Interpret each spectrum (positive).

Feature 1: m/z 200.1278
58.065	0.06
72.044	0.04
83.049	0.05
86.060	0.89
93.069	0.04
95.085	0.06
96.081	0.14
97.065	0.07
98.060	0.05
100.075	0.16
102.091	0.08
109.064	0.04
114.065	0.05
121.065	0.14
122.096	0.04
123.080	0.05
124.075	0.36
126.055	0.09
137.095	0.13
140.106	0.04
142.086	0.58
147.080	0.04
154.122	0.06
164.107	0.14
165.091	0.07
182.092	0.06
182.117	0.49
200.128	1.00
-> Composition C10H18NO3+; not identified further. Retention 23 s.
Peak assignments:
m/z 200.128 precursor
m/z 182.117 C10H16NO2+
m/z 165.091 C10H13O2+
m/z 164.107 C10H14NO+
m/z 154.122 C9H16NO+
m/z 147.080 C10H11O+
m/z 142.086 C7H12NO2+
m/z 140.106 C8H14NO+
m/z 126.055 C6H8NO2+
m/z 124.075 C7H10NO+
m/z 123.080 C8H11O+
m/z 122.096 C8H12N+
m/z 121.065 C8H9O+
m/z 109.064 C7H9O+
m/z 102.091 C5H12NO+
m/z 100.075 C5H10NO+
m/z 98.060 C5H8NO+
m/z 97.065 C6H9O+
m/z 96.081 C6H10N+
m/z 95.085 C7H11+
m/z 93.069 C7H9+
m/z 86.060 C4H8NO+
m/z 83.049 C5H7O+
m/z 72.044 C3H6NO+
m/z 58.065 C3H8N+

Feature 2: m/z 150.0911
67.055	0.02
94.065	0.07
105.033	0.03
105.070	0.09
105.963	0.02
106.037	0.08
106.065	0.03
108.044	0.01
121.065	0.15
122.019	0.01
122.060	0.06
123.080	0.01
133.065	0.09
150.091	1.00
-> Composition C9H12NO+; not identified further. Retention 24 s.
Peak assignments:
m/z 150.091 precursor
m/z 133.065 C9H9O+
m/z 122.060 C7H8NO+
m/z 121.065 C8H9O+
m/z 108.044 C6H6NO+
m/z 106.065 C7H8N+
m/z 105.070 C8H9+
m/z 105.033 C7H5O+
m/z 94.065 C6H8N+
m/z 67.055 C5H7+

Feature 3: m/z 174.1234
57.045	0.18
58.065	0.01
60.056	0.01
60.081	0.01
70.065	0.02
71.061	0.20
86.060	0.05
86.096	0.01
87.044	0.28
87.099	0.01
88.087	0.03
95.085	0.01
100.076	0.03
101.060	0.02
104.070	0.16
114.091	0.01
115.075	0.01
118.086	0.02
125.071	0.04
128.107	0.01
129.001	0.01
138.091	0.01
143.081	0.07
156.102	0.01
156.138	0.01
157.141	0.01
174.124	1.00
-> Likely formula C7H15N3O2 ([M+H]+, ion C7H16N3O2+). Class: Carboxylic acids and derivatives. Retention 25 s.
Candidates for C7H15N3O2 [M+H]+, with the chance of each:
0.21 CN=C(NC)NCCCC(=O)O (in silico)
0.79 not listed
Peak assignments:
m/z 174.124 precursor
m/z 143.081 C6H11N2O2+
m/z 125.071 C6H9N2O+
m/z 118.086 C5H12NO2+
m/z 104.070 C4H10NO2+
m/z 101.060 C5H9O2+
m/z 100.076 C5H10NO+
m/z 88.087 C3H10N3+
m/z 87.044 C4H7O2+
m/z 86.060 C4H8NO+
m/z 71.061 C3H7N2+
m/z 70.065 C4H8N+
m/z 58.065 C3H8N+
m/z 57.045 C2H5N2+

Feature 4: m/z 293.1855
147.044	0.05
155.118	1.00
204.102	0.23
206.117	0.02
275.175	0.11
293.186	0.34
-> Likely formula C16H24N2O3 ([M+H]+, ion C16H25N2O3+). Retention 25 s.
Peak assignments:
m/z 293.186 precursor
m/z 275.175 C16H23N2O2+
m/z 204.102 C12H14NO2+
m/z 155.118 C8H15N2O+
m/z 147.044 C9H7O2+

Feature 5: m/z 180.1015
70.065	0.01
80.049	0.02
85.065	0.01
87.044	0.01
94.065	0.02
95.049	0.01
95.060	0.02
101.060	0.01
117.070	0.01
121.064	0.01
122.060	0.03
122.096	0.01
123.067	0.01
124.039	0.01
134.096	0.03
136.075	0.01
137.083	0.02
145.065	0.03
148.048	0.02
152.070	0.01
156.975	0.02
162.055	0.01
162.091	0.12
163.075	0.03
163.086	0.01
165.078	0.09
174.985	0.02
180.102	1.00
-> Likely formula C10H13NO2 ([M+H]+, ion C10H14NO2+). Retention 25 s.
Candidates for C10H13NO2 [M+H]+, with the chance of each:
0.20 Salsolinol, CC1NCCc2cc(O)c(O)cc21
0.04 2-ethyl-7-hydroxy-6,7-dihydro-5H-indolizin-3-one, CCC1=CC2=CC(O)CCN2C1=O
0.76 not listed
Peak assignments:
m/z 180.102 precursor
m/z 165.078 C9H11NO2+•
m/z 163.075 C10H11O2+
m/z 162.091 C10H12NO+
m/z 152.070 C8H10NO2+
m/z 145.065 C10H9O+
m/z 137.083 C8H11NO+•
m/z 136.075 C8H10NO+
m/z 134.096 C9H12N+
m/z 124.039 C6H6NO2+
m/z 122.096 C8H12N+
m/z 122.060 C7H8NO+
m/z 121.064 C8H9O+
m/z 117.070 C9H9+
m/z 101.060 C5H9O2+
m/z 95.049 C6H7O+
m/z 94.065 C6H8N+
m/z 87.044 C4H7O2+
m/z 85.065 C5H9O+
m/z 80.049 C5H6N+
m/z 70.065 C4H8N+

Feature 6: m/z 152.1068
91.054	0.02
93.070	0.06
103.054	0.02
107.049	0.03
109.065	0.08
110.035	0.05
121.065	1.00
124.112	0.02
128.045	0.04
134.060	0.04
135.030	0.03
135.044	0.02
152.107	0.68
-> Composition C9H14NO+; not identified further. Retention 26 s.
Peak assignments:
m/z 152.107 precursor
m/z 121.065 C8H9O+
m/z 109.065 C7H9O+
m/z 93.070 C7H9+

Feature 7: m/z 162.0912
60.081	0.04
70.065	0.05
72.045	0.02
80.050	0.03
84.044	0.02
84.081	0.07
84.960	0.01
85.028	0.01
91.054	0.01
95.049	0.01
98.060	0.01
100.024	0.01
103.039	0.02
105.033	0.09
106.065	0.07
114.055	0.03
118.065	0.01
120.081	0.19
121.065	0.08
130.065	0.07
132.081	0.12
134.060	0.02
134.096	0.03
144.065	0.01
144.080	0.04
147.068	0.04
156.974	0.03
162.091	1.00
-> Composition C10H12NO+; not identified further. Retention 26 s.
Peak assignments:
m/z 162.091 precursor
m/z 147.068 C9H9NO+•
m/z 144.080 C10H10N+
m/z 134.096 C9H12N+
m/z 134.060 C8H8NO+
m/z 132.081 C9H10N+
m/z 130.065 C9H8N+
m/z 121.065 C8H9O+
m/z 120.081 C8H10N+
m/z 118.065 C8H8N+
m/z 106.065 C7H8N+
m/z 105.033 C7H5O+
m/z 98.060 C5H8NO+
m/z 95.049 C6H7O+
m/z 91.054 C7H7+
m/z 84.044 C4H6NO+
m/z 80.050 C5H6N+
m/z 72.045 C3H6NO+
m/z 70.065 C4H8N+

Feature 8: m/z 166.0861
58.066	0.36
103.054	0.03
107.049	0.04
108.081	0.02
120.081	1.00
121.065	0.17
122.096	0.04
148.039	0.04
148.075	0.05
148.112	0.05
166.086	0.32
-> Composition C9H12NO2+; not identified further. Retention 29 s.
Peak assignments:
m/z 166.086 precursor
m/z 148.075 C9H10NO+
m/z 121.065 C8H9O+
m/z 120.081 C8H10N+
m/z 58.066 C3H8N+

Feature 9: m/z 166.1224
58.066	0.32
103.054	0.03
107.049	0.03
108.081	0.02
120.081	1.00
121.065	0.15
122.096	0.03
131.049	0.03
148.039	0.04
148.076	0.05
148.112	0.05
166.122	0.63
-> Composition C10H16NO+; not identified further. Retention 29 s.
Peak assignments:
m/z 166.122 precursor
m/z 148.112 C10H14N+
m/z 121.065 C8H9O+
m/z 120.081 C8H10N+
m/z 58.066 C3H8N+

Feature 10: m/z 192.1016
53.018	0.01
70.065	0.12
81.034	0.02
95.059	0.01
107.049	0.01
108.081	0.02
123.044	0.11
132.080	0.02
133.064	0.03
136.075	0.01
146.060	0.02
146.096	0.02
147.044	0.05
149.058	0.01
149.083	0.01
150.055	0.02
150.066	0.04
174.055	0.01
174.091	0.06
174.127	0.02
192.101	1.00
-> Composition C11H14NO2+; not identified further. Retention 30 s.
Peak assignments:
m/z 192.101 precursor
m/z 174.091 C11H12NO+
m/z 150.055 C8H8NO2+
m/z 149.083 C9H11NO+•
m/z 147.044 C9H7O2+
m/z 146.096 C10H12N+
m/z 146.060 C9H8NO+
m/z 136.075 C8H10NO+
m/z 133.064 C9H9O+
m/z 132.080 C9H10N+
m/z 123.044 C7H7O2+
m/z 108.081 C7H10N+
m/z 107.049 C7H7O+
m/z 81.034 C5H5O+
m/z 70.065 C4H8N+

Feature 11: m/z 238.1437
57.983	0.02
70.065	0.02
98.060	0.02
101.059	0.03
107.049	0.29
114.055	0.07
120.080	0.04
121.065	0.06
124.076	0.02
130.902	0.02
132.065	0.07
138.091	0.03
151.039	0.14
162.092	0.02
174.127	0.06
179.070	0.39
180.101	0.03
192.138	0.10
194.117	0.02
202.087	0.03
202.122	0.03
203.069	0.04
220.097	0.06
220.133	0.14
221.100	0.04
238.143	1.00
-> Likely formula C13H19NO3 ([M+H]+, ion C13H20NO3+). Retention 32 s.
Peak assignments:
m/z 238.143 precursor
m/z 220.133 C13H18NO2+
m/z 202.122 C13H16NO+
m/z 194.117 C11H16NO2+
m/z 192.138 C12H18NO+
m/z 180.101 C10H14NO2+
m/z 179.070 C10H11O3+
m/z 174.127 C12H16N+
m/z 162.092 C10H12NO+
m/z 151.039 C8H7O3+
m/z 138.091 C8H12NO+
m/z 132.065 C5H10NO3+
m/z 124.076 C7H10NO+
m/z 121.065 C8H9O+
m/z 120.080 C8H10N+
m/z 114.055 C5H8NO2+
m/z 107.049 C7H7O+
m/z 101.059 C5H9O2+
m/z 98.060 C5H8NO+
m/z 70.065 C4H8N+

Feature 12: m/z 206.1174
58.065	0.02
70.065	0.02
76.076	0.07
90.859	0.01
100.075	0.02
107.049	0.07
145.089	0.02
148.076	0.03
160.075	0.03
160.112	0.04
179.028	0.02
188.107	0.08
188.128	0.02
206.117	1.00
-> Composition C12H16NO2+; not identified further. Retention 33 s.
Peak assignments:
m/z 206.117 precursor
m/z 188.107 C12H14NO+
m/z 160.112 C11H14N+
m/z 160.075 C10H10NO+
m/z 148.076 C9H10NO+
m/z 145.089 C10H11N+•
m/z 107.049 C7H7O+
m/z 100.075 C5H10NO+
m/z 76.076 C3H10NO+
m/z 70.065 C4H8N+
m/z 58.065 C3H8N+

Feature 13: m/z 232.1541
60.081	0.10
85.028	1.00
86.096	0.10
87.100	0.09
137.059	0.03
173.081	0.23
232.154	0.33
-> [M+H]+ of CAR 4:0, C11H21NO4 (rule-based lipid annotation). Retention 37 s.
Peak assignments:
m/z 232.154 precursor
m/z 173.081 C8H13O4+
m/z 86.096 C5H12N+
m/z 85.028 C4H5O2+
m/z 60.081 C3H10N+

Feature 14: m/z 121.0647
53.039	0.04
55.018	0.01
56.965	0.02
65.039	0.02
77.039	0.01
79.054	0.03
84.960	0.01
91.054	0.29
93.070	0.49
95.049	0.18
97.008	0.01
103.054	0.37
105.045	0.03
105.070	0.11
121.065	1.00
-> Composition C8H9O+; not identified further. Class: Benzene and substituted derivatives. Retention 40 s.
Peak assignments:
m/z 121.065 precursor
m/z 103.054 C8H7+
m/z 95.049 C6H7O+
m/z 93.070 C7H9+
m/z 91.054 C7H7+
m/z 79.054 C6H7+
m/z 53.039 C4H5+

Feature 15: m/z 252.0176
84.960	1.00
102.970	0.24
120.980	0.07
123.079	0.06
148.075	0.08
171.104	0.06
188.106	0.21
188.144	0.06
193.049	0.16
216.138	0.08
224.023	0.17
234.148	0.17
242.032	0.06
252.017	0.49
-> Not annotated. Retention 41 s.

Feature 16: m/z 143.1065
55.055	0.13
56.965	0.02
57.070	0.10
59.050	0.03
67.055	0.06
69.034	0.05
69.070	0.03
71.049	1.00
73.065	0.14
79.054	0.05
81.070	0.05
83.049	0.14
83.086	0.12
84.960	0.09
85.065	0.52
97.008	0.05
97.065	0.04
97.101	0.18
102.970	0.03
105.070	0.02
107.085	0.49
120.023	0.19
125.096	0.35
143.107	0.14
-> Composition C8H15O2+; not identified further. Retention 45 s.
Peak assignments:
m/z 143.107 precursor
m/z 125.096 C8H13O+
m/z 107.085 C8H11+
m/z 97.101 C7H13+
m/z 85.065 C5H9O+
m/z 83.086 C6H11+
m/z 83.049 C5H7O+
m/z 81.070 C6H9+
m/z 79.054 C6H7+
m/z 73.065 C4H9O+
m/z 71.049 C4H7O+
m/z 69.034 C4H5O+
m/z 67.055 C5H7+
m/z 57.070 C4H9+
m/z 55.055 C4H7+

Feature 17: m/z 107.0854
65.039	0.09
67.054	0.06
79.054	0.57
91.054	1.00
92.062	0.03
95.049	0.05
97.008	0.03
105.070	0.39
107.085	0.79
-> Composition C8H11+; not identified further. Retention 50 s.
Peak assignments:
m/z 107.085 precursor
m/z 91.054 C7H7+
m/z 79.054 C6H7+
m/z 67.054 C5H7+
m/z 65.039 C5H5+

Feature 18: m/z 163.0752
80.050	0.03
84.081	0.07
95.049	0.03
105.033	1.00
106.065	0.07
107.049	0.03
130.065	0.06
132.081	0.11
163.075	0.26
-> Composition C10H11O2+; not identified further. Retention 52 s.
Peak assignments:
m/z 163.075 precursor
m/z 105.033 C7H5O+

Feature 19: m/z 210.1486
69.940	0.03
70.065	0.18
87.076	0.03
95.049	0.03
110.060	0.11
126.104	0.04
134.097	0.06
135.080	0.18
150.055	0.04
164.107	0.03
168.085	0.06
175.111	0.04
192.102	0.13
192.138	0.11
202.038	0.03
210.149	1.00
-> Composition C12H20NO2+; not identified further. Retention 52 s.
Peak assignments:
m/z 210.149 precursor
m/z 192.138 C12H18NO+
m/z 175.111 C12H15O+
m/z 164.107 C10H14NO+
m/z 135.080 C9H11O+
m/z 134.097 C9H12N+
m/z 110.060 C6H8NO+
m/z 95.049 C6H7O+
m/z 70.065 C4H8N+

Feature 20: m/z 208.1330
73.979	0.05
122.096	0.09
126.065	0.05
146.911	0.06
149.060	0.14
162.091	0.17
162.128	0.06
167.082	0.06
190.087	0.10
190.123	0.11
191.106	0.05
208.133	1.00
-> Composition C12H18NO2+; not identified further. Retention 53 s.
Peak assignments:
m/z 208.133 precursor
m/z 191.106 C12H15O2+
m/z 190.123 C12H16NO+
m/z 162.128 C11H16N+
m/z 162.091 C10H12NO+
m/z 149.060 C9H9O2+
m/z 122.096 C8H12N+

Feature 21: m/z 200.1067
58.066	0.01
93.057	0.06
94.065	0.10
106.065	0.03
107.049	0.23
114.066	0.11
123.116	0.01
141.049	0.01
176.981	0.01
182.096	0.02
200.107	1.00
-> Likely formula C13H13NO ([M+H]+, ion C13H14NO+). Retention 53 s.
Peak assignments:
m/z 200.107 precursor
m/z 182.096 C13H12N+
m/z 107.049 C7H7O+
m/z 106.065 C7H8N+
m/z 94.065 C6H8N+
m/z 93.057 C6H7N+•
m/z 58.066 C3H8N+

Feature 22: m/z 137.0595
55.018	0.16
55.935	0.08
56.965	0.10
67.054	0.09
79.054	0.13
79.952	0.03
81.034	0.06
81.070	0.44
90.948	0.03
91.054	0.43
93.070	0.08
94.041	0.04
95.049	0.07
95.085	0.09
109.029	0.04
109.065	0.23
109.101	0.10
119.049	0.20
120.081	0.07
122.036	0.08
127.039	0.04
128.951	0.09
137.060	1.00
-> Level 4: C8H9O2+. Retention 54 s.
Peak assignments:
m/z 137.060 precursor
m/z 122.036 C7H6O2+•
m/z 119.049 C8H7O+
m/z 109.065 C7H9O+
m/z 109.029 C6H5O2+
m/z 95.049 C6H7O+
m/z 93.070 C7H9+
m/z 91.054 C7H7+
m/z 81.070 C6H9+
m/z 81.034 C5H5O+
m/z 79.054 C6H7+
m/z 67.054 C5H7+
m/z 55.018 C3H3O+

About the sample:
Source given for the study: environmental samples
Instrument: Q Exactive
Method: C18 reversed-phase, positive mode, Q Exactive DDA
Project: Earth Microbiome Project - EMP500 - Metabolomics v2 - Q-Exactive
